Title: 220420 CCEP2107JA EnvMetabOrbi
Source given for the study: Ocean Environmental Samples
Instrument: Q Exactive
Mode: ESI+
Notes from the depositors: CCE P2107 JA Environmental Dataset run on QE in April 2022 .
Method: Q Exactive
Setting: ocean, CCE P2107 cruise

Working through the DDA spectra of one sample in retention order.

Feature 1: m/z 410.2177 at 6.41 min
Vs (> 50 %) at m/z 215.1667 [C15H21N+•], 329.1755 [C20H25O4+], 357.1705 [C21H25O5+], 375.1432, 375.1817 [C21H27O6+], 393.1541, 393.1925.
S (15–50 %) at m/z 151.1119 [C10H15O+], 241.1227, 297.1493 [C19H21O3+], 301.1437 [C18H21O4+], 311.1647 [C20H23O3+], 315.1229 [C18H19O5+], 315.1599 [C19H23O4+], 329.1383 [C19H21O5+], 347.1492 [C19H23O6+], 347.1865 [C20H27O5+], 357.1334.
Composition C21H32NO7+; not identified further. Confidence 1.00.

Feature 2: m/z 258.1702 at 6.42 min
Vs (> 50 %) at m/z 149.0963, 223.1331 [C13H19O3+], 241.1436 [C13H21O4+].
S (15–50 %) at m/z 131.0856, 145.1013, 163.1119 [C11H15O+], 167.1068 [C10H15O2+], 191.1068 [C12H15O2+], 205.1225 [C13H17O2+].
M (4–15 %) at m/z 107.0856 [C8H11+], 119.0857 [C9H11+], 120.0889, 121.1013, 134.1046, 135.0805 [C9H11O+], 180.1102, 194.1259, 209.1173 [C12H17O3+].
Composition C13H24NO4+; not identified further. Confidence 1.00.

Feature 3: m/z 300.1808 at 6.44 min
Vs (> 50 %) at m/z 155.1068 [C9H15O2+], 283.1543 [C15H23O5+].
S (15–50 %) at m/z 113.0962 [C7H13O+], 223.1331 [C13H19O3+], 225.1124 [C12H17O4+], 265.1438 [C15H21O4+].
M (4–15 %) at m/z 95.0856 [C7H11+], 97.0649 [C6H9O+], 107.0857 [C8H11+], 113.0599 [C6H9O2+], 181.0861 [C10H13O3+], 181.1222 [C11H17O2+], 205.1225 [C13H17O2+], 207.1018 [C12H15O3+], 247.1332 [C15H19O3+].
W (≤ 4 %) at m/z 111.0805, 123.0805, 125.0962.
Ion C15H26NO5+, likely [M+NH4]+ of C15H22O5; structure open. Confidence 0.99.

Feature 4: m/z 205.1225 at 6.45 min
Vs (> 50 %) at m/z 131.0857, 145.1014.
S (15–50 %) at m/z 205.1224 [C13H17O2+ precursor].
M (4–15 %) at m/z 91.0544 [C7H7+], 105.0700 [C8H9+], 117.0700 [C9H9+], 159.0807 [C11H11O+], 159.1172 [C12H15+], 173.0963 [C12H13O+].
W (≤ 4 %) at m/z 119.0855, 129.0699, 130.0780, 143.0858, 145.0652, 163.1120, 177.0911, 187.0756, 187.1116.
Composition C13H17O2+; not identified further. Confidence 1.00.

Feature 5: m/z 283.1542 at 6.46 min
Vs (> 50 %) at m/z 113.0962 [C7H13O+], 155.1068 [C9H15O2+].
S (15–50 %) at m/z 95.0856 [C7H11+], 97.0650 [C6H9O+], 107.0857 [C8H11+], 113.0600 [C6H9O2+], 125.0963 [C8H13O+], 145.1013, 177.0549, 181.0862 [C10H13O3+], 181.1223 [C11H17O2+], 205.1227 [C13H17O2+], 219.1382 [C14H19O2+], 223.1329 [C13H19O3+], 225.1123 [C12H17O4+], 247.1332 [C15H19O3+], 265.1435 [C15H21O4+].
M (4–15 %) at m/z 159.1171 [C12H15+].
Composition C15H23O5+; not identified further. Confidence 1.00.

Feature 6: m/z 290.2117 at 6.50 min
Vs (> 50 %) at m/z 91.0543 [C7H7+], 117.0700 [C9H9+], 131.0856, 290.2117 [C18H28NO2+ precursor].
S (15–50 %) at m/z 81.0701 [C6H9+], 95.0856 [C7H11+], 105.0700 [C8H9+], 109.1013 [C8H13+], 129.0700 [C10H9+], 143.0857 [C11H11+], 145.1013, 181.1012, 237.1642 [C18H21+], 255.1755 [C18H23O+], 272.2009 [C18H26NO+].
M (4–15 %) at m/z 123.1169 [C9H15+], 141.0699 [C11H9+], 157.1014 [C12H13+].
Composition C18H28NO2+; not identified further. Confidence 0.99.

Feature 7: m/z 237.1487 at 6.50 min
Vs (> 50 %) at m/z 237.1487 [C14H21O3+ precursor].
S (15–50 %) at m/z 159.1170 [C12H15+].
M (4–15 %) at m/z 121.0649 [C8H9O+], 131.0856, 135.0805 [C9H11O+], 137.0598 [C8H9O2+], 159.0807 [C11H11O+], 163.0755 [C10H11O2+], 177.1275 [C12H17O+], 181.0860 [C10H13O3+], 219.1380 [C14H19O2+].
W (≤ 4 %) at m/z 93.0700 [C7H9+], 99.0441 [C5H7O2+], 109.0649 [C7H9O+], 119.0856 [C9H11+], 133.1013, 177.0913 [C11H13O2+], 191.1067 [C12H15O2+].
Ion C14H21O3+, likely [M+H]+ of C14H20O3; structure open. Confidence 0.90.

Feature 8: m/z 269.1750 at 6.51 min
Vs (> 50 %) at m/z 111.0442 [C6H7O2+], 135.1170 [C10H15+], 191.1069 [C12H15O2+], 209.1173 [C12H17O3+].
S (15–50 %) at m/z 93.0701 [C7H9+], 107.0857 [C8H11+], 121.1013, 123.1170 [C9H15+], 135.0807 [C9H11O+], 145.1014, 149.0964, 163.1119 [C11H15O+], 173.0963 [C12H13O+], 177.0913, 181.1224 [C11H17O2+], 195.1018 [C11H15O3+], 237.1124, 251.1279.
Composition C15H25O4+; not identified further. Confidence 1.00.

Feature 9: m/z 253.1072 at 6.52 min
Vs (> 50 %) at m/z 193.0862 [C11H13O3+].
M (4–15 %) at m/z 119.0857 [C9H11+], 133.0649 [C9H9O+], 133.1013, 135.0806 [C9H11O+], 147.0806 [C10H11O+], 151.0756 [C9H11O2+], 161.0600 [C10H9O2+], 161.0963 [C11H13O+], 165.0912 [C10H13O2+], 175.0756 [C11H11O2+], 179.0705 [C10H11O3+], 193.1228, 207.1018 [C12H15O3+], 221.1173.
W (≤ 4 %) at m/z 105.0700, 207.1377, 235.0968.
Composition C13H17O5+; not identified further. Confidence 1.00.

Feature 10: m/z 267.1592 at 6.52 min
Vs (> 50 %) at m/z 109.1013 [C8H13+], 111.0442 [C6H7O2+], 209.1174 [C12H17O3+].
S (15–50 %) at m/z 93.0700 [C7H9+], 95.0856 [C7H11+], 99.0806 [C6H11O+], 119.0857 [C9H11+], 121.1013, 133.1013, 145.1013, 161.1327 [C12H17+], 163.1118 [C11H15O+], 173.0963 [C12H13O+], 181.1225 [C11H17O2+], 189.1276 [C13H17O+], 191.1068 [C12H15O2+], 207.1381 [C13H19O2+], 249.1487 [C15H21O3+].
Composition C15H23O4+; not identified further. Confidence 1.00.

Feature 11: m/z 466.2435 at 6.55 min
Vs (> 50 %) at m/z 207.1019 [C12H15O3+].
S (15–50 %) at m/z 155.0705 [C8H11O3+], 165.0913 [C10H13O2+], 225.1118 [C12H17O4+], 413.2010, 431.1566, 431.2183.
M (4–15 %) at m/z 107.0857 [C8H11+], 109.0652 [C7H9O+], 123.0443 [C7H7O2+], 137.0600 [C8H9O2+], 147.0808 [C10H11O+], 161.0964 [C11H13O+], 167.0706 [C9H11O3+], 385.1582, 385.2073, 403.1705, 449.1700.
Composition C24H36NO8+; not identified further. Confidence 0.94.

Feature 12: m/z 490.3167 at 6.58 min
Vs (> 50 %) at m/z 110.0965 [C7H12N+], 490.3171 [C28H44NO6+ precursor].
S (15–50 %) at m/z 472.3064 [C28H42NO5+].
M (4–15 %) at m/z 93.0700 [C7H9+], 416.3164 [C26H42NO3+].
W (≤ 4 %) at m/z 81.0337, 81.0701, 82.0654, 91.0543, 95.0493, 95.0857, 105.0700, 109.0649, 150.1280, 332.2590, 444.3106, 454.2958, 462.3223.
Composition C28H44NO6+; not identified further. Confidence 1.00.

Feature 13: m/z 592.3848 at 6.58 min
Vs (> 50 %) at m/z 140.1071 [C8H14NO+], 592.3851 [C33H54NO8+ precursor].
M (4–15 %) at m/z 122.0965 [C8H12N+], 532.3641 [C31H50NO6+], 574.3750 [C33H52NO7+].
W (≤ 4 %) at m/z 123.1043, 222.1855, 514.3528, 556.3644.
Composition C33H54NO8+; not identified further. Confidence 0.91.

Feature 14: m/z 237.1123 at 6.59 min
Vs (> 50 %) at m/z 131.0857, 153.0548 [C8H9O3+], 159.0807 [C11H11O+], 163.0755 [C10H11O2+], 177.0913 [C11H13O2+], 191.1069 [C12H15O2+], 205.0862 [C12H13O3+], 219.1022 [C13H15O3+], 219.1379.
S (15–50 %) at m/z 105.0700 [C8H9+], 117.0699 [C9H9+], 119.0857 [C9H11+], 133.1013, 135.0805 [C9H11O+], 149.0963, 159.1170 [C12H15+], 177.1274, 237.1122 [C13H17O4+ precursor].
Composition C13H17O4+; not identified further. Confidence 1.00.

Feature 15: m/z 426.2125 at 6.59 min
Vs (> 50 %) at m/z 345.1698 [C20H25O5+], 391.1752 [C21H27O7+].
S (15–50 %) at m/z 133.1013, 267.1379 [C18H19O2+], 285.1487 [C18H21O3+], 299.1646 [C19H23O3+], 313.1439 [C19H21O4+], 317.1752 [C19H25O4+], 327.1592 [C20H23O4+], 331.1544 [C19H23O5+], 349.1650 [C19H25O6+], 359.1498 [C20H23O6+], 363.1809 [C20H27O6+], 373.1644 [C21H25O6+], 377.1605 [C20H25O7+], 391.1371, 408.2332, 409.1883.
Ion C21H32NO8+, likely [M+NH4]+ of C21H28O8; structure open. Confidence 0.92.

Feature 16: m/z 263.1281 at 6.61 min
Vs (> 50 %) at m/z 263.1282 [C15H19O4+ precursor].
S (15–50 %) at m/z 105.0700 [C8H9+], 109.0286 [C6H5O2+], 119.0856 [C9H11+], 131.0858, 143.0856 [C11H11+], 147.0804 [C10H11O+], 157.1016 [C12H13+], 161.0962 [C11H13O+], 175.1118 [C12H15O+], 185.0963 [C13H13O+], 189.0909 [C12H13O2+], 199.1117 [C14H15O+], 203.1066 [C13H15O2+], 203.1431, 217.1226 [C14H17O2+], 245.1163, 245.1530.
Ion C15H19O4+, likely [M+H]+ of C15H18O4; structure open. Confidence 0.85.

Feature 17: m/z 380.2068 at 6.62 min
Vs (> 50 %) at m/z 345.1695 [C20H25O5+], 363.1806 [C20H27O6+].
S (15–50 %) at m/z 257.1536 [C17H21O2+], 271.1693 [C18H23O2+], 281.1538 [C19H21O2+], 285.1486 [C18H21O3+], 299.1282 [C18H19O4+], 299.1641 [C19H23O3+], 303.1592 [C18H23O4+], 317.1382 [C18H21O5+], 317.1750 [C19H25O4+], 327.1592 [C20H23O4+], 345.1329, 363.1428, 380.2084 [C20H30NO6+ precursor].
M (4–15 %) at m/z 107.0855 [C8H11+], 149.0961, 243.1384 [C16H19O2+].
Ion C20H30NO6+, likely [M+NH4]+ of C20H26O6; structure open. Confidence 0.97.

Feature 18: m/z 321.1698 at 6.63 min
Vs (> 50 %) at m/z 201.0911 [C13H13O2+], 215.1070 [C14H15O2+], 303.1597 [C18H23O4+], 321.1696 [C18H25O5+ precursor].
S (15–50 %) at m/z 95.0492 [C6H7O+], 97.0650 [C6H9O+], 145.1014, 155.1066 [C9H15O2+], 159.0806 [C11H11O+], 169.1009 [C13H13+], 173.0963 [C12H13O+], 211.1122 [C15H15O+], 243.1378 [C16H19O2+], 257.1539 [C17H21O2+], 261.1488 [C16H21O3+], 271.1331 [C17H19O3+], 275.1645 [C17H23O3+], 285.1488 [C18H21O3+].
Composition C18H25O5+; not identified further. Confidence 1.00.

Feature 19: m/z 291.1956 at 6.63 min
Vs (> 50 %) at m/z 85.0650 [C5H9O+], 207.1381 [C13H19O2+], 273.1850 [C18H25O2+].
S (15–50 %) at m/z 109.0649 [C7H9O+], 124.0759, 177.0912 [C11H13O2+], 189.1276 [C13H17O+], 273.1496, 291.1961 [C18H27O3+ precursor].
M (4–15 %) at m/z 83.0493 [C5H7O+], 119.0857 [C9H11+], 131.0857, 133.1012, 149.0963, 171.1171 [C13H15+], 217.1223 [C14H17O2+], 231.1376 [C15H19O2+], 255.1747 [C18H23O+].
Composition C18H27O3+; not identified further. Confidence 1.00.

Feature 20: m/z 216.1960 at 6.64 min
Vs (> 50 %) at m/z 163.1483 [C12H19+].
S (15–50 %) at m/z 81.0701 [C6H9+], 83.0857 [C6H11+], 95.0856 [C7H11+], 97.0649 [C6H9O+], 97.1013 [C7H13+], 107.0856 [C8H11+], 111.0806 [C7H11O+], 121.1013, 181.1589 [C12H21O+], 198.1854 [C12H24NO+].
M (4–15 %) at m/z 93.0700 [C7H9+], 100.0757 [C5H10NO+], 109.1013 [C8H13+], 123.1170 [C9H15+], 125.0963, 135.1169 [C10H15+], 216.1959 [C12H26NO2+ precursor].
Composition C12H26NO2+; not identified further. Confidence 1.00.

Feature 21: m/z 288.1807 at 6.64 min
Vs (> 50 %) at m/z 147.0805 [C10H11O+], 161.0962 [C11H13O+], 179.1068 [C11H15O2+], 189.0911 [C12H13O2+], 193.1224 [C12H17O2+], 221.1174 [C13H17O3+].
S (15–50 %) at m/z 119.0856 [C9H11+], 133.1012, 207.1017 [C12H15O3+].
M (4–15 %) at m/z 105.0700 [C8H9+], 129.0699 [C10H9+], 143.0856 [C11H11+], 161.0600, 171.0804 [C12H11O+], 175.1120 [C12H15O+], 203.1067 [C13H15O2+], 239.1280 [C13H19O4+].
W (≤ 4 %) at m/z 181.0860.
Composition C14H26NO5+; not identified further. Confidence 1.00.

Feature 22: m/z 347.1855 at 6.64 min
Vs (> 50 %) at m/z 161.0964 [C11H13O+], 201.1274 [C14H17O+], 283.1695 [C19H23O2+], 329.1754 [C20H25O4+], 347.1861 [C20H27O5+ precursor].
S (15–50 %) at m/z 107.0856 [C8H11+], 163.0754 [C10H11O2+], 173.1324 [C13H17+], 185.1326 [C14H17+], 187.1122 [C13H15O+], 199.1117 [C14H15O+], 229.1225 [C15H17O2+], 241.1588 [C17H21O+], 255.1742 [C18H23O+], 269.1541 [C18H21O2+], 287.1646 [C18H23O3+], 301.1802 [C19H25O3+], 311.1643 [C20H23O3+].
Composition C20H27O5+; not identified further. Confidence 1.00.

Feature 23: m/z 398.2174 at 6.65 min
Vs (> 50 %) at m/z 345.1699 [C20H25O5+], 363.1810 [C20H27O6+].
S (15–50 %) at m/z 135.0805 [C9H11O+], 257.1538 [C17H21O2+], 285.1486 [C18H21O3+], 287.1281 [C17H19O4+], 299.1644 [C19H23O3+], 300.2688, 303.1230 [C17H19O5+], 303.1594 [C18H23O4+], 317.1385 [C18H21O5+], 317.1752 [C19H25O4+], 327.1592 [C20H23O4+], 335.1486 [C18H23O6+], 335.1860 [C19H27O5+], 363.1426, 381.1537, 381.1920 [C20H29O7+].
Ion C20H32NO7+, likely [M+NH4]+ of C20H28O7; structure open. Confidence 0.97.

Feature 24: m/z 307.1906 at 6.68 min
Vs (> 50 %) at m/z 109.1013 [C8H13+], 289.1800 [C18H25O3+], 307.1906 [C18H27O4+ precursor].
S (15–50 %) at m/z 107.0856 [C8H11+], 109.0649 [C7H9O+], 151.0755 [C9H11O2+], 175.0756 [C11H11O2+], 233.1173 [C14H17O3+], 261.1487 [C16H21O3+], 261.1850 [C17H25O2+], 289.1442.
M (4–15 %) at m/z 95.0492 [C6H7O+], 119.0856 [C9H11+], 173.0962 [C12H13O+], 187.1119 [C13H15O+], 191.1068 [C12H15O2+], 243.1382 [C16H19O2+], 271.1334.
Composition C18H27O4+; not identified further. Confidence 0.99.

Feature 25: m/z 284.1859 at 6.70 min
Vs (> 50 %) at m/z 111.0442 [C6H7O2+], 209.1174 [C12H17O3+].
S (15–50 %) at m/z 109.1013 [C8H13+], 173.0963 [C12H13O+], 181.1224 [C11H17O2+], 191.1068 [C12H15O2+], 207.1381 [C13H19O2+], 249.1488 [C15H21O3+], 267.1593 [C15H23O4+].
M (4–15 %) at m/z 93.0700 [C7H9+], 99.0805 [C6H11O+], 109.0649 [C7H9O+], 121.1013, 145.1013, 155.1068 [C9H15O2+], 161.1326 [C12H17+], 163.1119 [C11H15O+], 189.1275 [C13H17O+].
Ion C15H26NO4+, likely [M+NH4]+ of C15H22O4; structure open. Confidence 1.00.

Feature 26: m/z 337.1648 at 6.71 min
Vs (> 50 %) at m/z 273.1485 [C17H21O3+], 301.1436 [C18H21O4+], 319.1540 [C18H23O5+], 337.1643 [C18H25O6+ precursor].
S (15–50 %) at m/z 105.0700 [C8H9+], 107.0856 [C8H11+], 109.0649 [C7H9O+], 119.0856 [C9H11+], 133.1014, 157.1012 [C12H13+], 213.1278 [C15H17O+], 231.1380 [C15H19O2+], 245.1540 [C16H21O2+], 255.1387 [C17H19O2+], 259.1329 [C16H19O3+], 291.1593 [C17H23O4+], 319.1910, 320.1567.
Composition C18H25O6+; not identified further. Confidence 1.00.

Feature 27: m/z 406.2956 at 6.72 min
Vs (> 50 %) at m/z 406.2958 [C24H40NO4+ precursor].
S (15–50 %) at m/z 388.2851 [C24H38NO3+].
M (4–15 %) at m/z 158.0814 [C7H12NO3+], 180.1385 [C11H18NO+], 256.1546 [C13H22NO4+], 389.1595.
W (≤ 4 %) at m/z 79.0545 [C6H7+], 81.0701 [C6H9+], 93.0700 [C7H9+], 95.0857 [C7H11+], 107.0856 [C8H11+], 135.1169 [C10H15+], 184.0970 [C9H14NO3+], 312.2689 [C22H34N+], 330.2795 [C22H36NO+], 371.1482, 371.1867, 389.1980.
Composition C24H40NO4+; not identified further. Confidence 1.00.

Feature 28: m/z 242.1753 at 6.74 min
Vs (> 50 %) at m/z 111.0442 [C6H7O2+], 181.1224 [C11H17O2+].
S (15–50 %) at m/z 135.1169 [C10H15+], 150.0998, 163.1119 [C11H15O+], 168.1103.
M (4–15 %) at m/z 95.0856 [C7H11+], 107.0856 [C8H11+], 125.0598 [C7H9O2+], 132.0890, 135.0806, 145.1013, 146.1047, 149.0963, 167.1068 [C10H15O2+], 206.1539 [C13H20NO+], 224.1644 [C13H22NO2+], 242.1745 [C13H24NO3+ precursor].
Composition C13H24NO3+; not identified further. Confidence 1.00.

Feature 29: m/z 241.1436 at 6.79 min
Vs (> 50 %) at m/z 149.0962, 167.1068 [C10H15O2+].
S (15–50 %) at m/z 131.0856, 145.1013, 163.1119 [C11H15O+], 191.1067 [C12H15O2+], 223.1331 [C13H19O3+].
M (4–15 %) at m/z 79.0544, 85.0649, 93.0700 [C7H9+], 105.0700 [C8H9+], 107.0856 [C8H11+], 109.0649 [C7H9O+], 119.0856 [C9H11+], 121.0649 [C8H9O+], 121.1012, 135.1169, 205.1224.
Level 3: related to the [M+H]+ ion of Methyl jasmonate, CCC=CCC1C(=O)CCC1CC(=O)OC, with +O (+15.9949 Da). So [M+H]+ of C13H20O4. The formula is firmer than the structure.
